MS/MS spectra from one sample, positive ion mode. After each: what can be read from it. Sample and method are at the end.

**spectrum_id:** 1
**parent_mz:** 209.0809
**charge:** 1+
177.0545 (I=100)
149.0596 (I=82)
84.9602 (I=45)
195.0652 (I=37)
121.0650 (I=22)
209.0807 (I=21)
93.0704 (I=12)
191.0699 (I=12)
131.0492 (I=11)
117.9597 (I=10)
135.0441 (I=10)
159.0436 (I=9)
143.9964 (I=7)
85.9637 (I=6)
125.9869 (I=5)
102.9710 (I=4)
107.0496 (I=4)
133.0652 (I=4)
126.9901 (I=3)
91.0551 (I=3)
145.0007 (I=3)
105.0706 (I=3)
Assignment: Composition C11H13O4+; not identified further. Confidence 1.00. tR 484 s.
Peak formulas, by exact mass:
93.0704: C7H9+
107.0496: C7H7O+
121.0650: C8H9O+ (loss of C3H4O3)
131.0492: C9H7O+ (loss of C2H6O3)
135.0441: C8H7O2+ (loss of C3H6O2)
149.0596: C9H9O2+ (loss of C2H4O2)
159.0436: C10H7O2+ (loss of CH6O2)
177.0545: C10H9O3+ (loss of CH4O)
191.0699: C11H11O3+ (loss of H2O)
195.0652: C10H11O4+ (loss of CH2)
209.0807: C11H13O4+ precursor

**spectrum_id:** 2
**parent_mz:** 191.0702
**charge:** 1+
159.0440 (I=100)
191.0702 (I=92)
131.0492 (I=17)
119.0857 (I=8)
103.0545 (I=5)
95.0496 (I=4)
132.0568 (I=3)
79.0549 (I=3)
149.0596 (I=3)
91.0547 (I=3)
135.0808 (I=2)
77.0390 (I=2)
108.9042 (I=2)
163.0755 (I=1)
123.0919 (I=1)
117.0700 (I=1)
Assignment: Composition C11H11O3+; not identified further. Confidence 1.00. tR 486 s.
Peak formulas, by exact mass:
95.0496: C6H7O+ (loss of C5H4O2)
103.0545: C8H7+ (loss of C3H4O3)
119.0857: C9H11+ (loss of C2O3)
131.0492: C9H7O+ (loss of C2H4O2)
159.0440: C10H7O2+ (loss of CH4O)
191.0702: C11H11O3+ precursor

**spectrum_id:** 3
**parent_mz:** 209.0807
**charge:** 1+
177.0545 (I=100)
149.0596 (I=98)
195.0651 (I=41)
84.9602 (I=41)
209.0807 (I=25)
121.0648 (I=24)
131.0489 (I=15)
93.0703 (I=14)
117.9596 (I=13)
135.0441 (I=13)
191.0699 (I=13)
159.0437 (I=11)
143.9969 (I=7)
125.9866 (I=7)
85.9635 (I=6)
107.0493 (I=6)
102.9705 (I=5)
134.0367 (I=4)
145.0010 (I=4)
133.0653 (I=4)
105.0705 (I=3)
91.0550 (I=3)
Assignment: Composition C11H13O4+; not identified further. Confidence 1.00. tR 489 s.
Peak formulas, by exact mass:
93.0703: C7H9+
107.0493: C7H7O+
121.0648: C8H9O+ (loss of C3H4O3)
131.0489: C9H7O+ (loss of C2H6O3)
135.0441: C8H7O2+ (loss of C3H6O2)
149.0596: C9H9O2+ (loss of C2H4O2)
159.0437: C10H7O2+ (loss of CH6O2)
177.0545: C10H9O3+ (loss of CH4O)
191.0699: C11H11O3+ (loss of H2O)
195.0651: C10H11O4+ (loss of CH2)
209.0807: C11H13O4+ precursor

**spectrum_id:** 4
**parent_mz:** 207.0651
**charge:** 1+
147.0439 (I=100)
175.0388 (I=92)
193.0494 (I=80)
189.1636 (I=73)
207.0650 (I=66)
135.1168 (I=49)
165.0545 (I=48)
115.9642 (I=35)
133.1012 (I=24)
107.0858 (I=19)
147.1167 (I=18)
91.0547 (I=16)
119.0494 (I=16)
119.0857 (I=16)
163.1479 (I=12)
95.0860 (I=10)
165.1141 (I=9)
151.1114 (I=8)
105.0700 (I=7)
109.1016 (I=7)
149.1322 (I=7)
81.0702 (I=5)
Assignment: Composition C11H11O4+; not identified further. Confidence 0.98. tR 490 s.
Peak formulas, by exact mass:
91.0547: C7H7+
105.0700: C8H9+
107.0858: C8H11+ (loss of C3O4)
119.0494: C8H7O+ (loss of C3H4O3)
119.0857: C9H11+ (loss of C2O4)
147.0439: C9H7O2+ (loss of C2H4O2)
165.0545: C9H9O3+ (loss of C2H2O)
175.0388: C10H7O3+ (loss of CH4O)
193.0494: C10H9O4+ (loss of CH2)
207.0650: C11H11O4+ precursor

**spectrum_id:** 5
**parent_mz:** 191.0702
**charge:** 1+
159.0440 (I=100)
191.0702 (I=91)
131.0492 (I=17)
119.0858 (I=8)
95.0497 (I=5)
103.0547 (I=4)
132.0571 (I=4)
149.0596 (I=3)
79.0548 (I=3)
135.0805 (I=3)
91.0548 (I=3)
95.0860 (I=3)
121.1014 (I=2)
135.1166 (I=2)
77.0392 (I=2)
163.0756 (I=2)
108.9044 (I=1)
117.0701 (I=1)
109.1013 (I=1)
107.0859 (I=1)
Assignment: Composition C11H11O3+; not identified further. Confidence 1.00. tR 491 s.
Peak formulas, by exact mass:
95.0497: C6H7O+ (loss of C5H4O2)
103.0547: C8H7+ (loss of C3H4O3)
119.0858: C9H11+ (loss of C2O3)
131.0492: C9H7O+ (loss of C2H4O2)
159.0440: C10H7O2+ (loss of CH4O)
191.0702: C11H11O3+ precursor

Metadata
Species: Stachytarpheta cayennensis
MS platform: Q Exactive
Sample: extract: methanol-water (4:1); latitude and longitude as deposited: 21.64 N, 158.06 W; material: plant; method: C18 reverse phase, positive mode, Q Exactive
Project: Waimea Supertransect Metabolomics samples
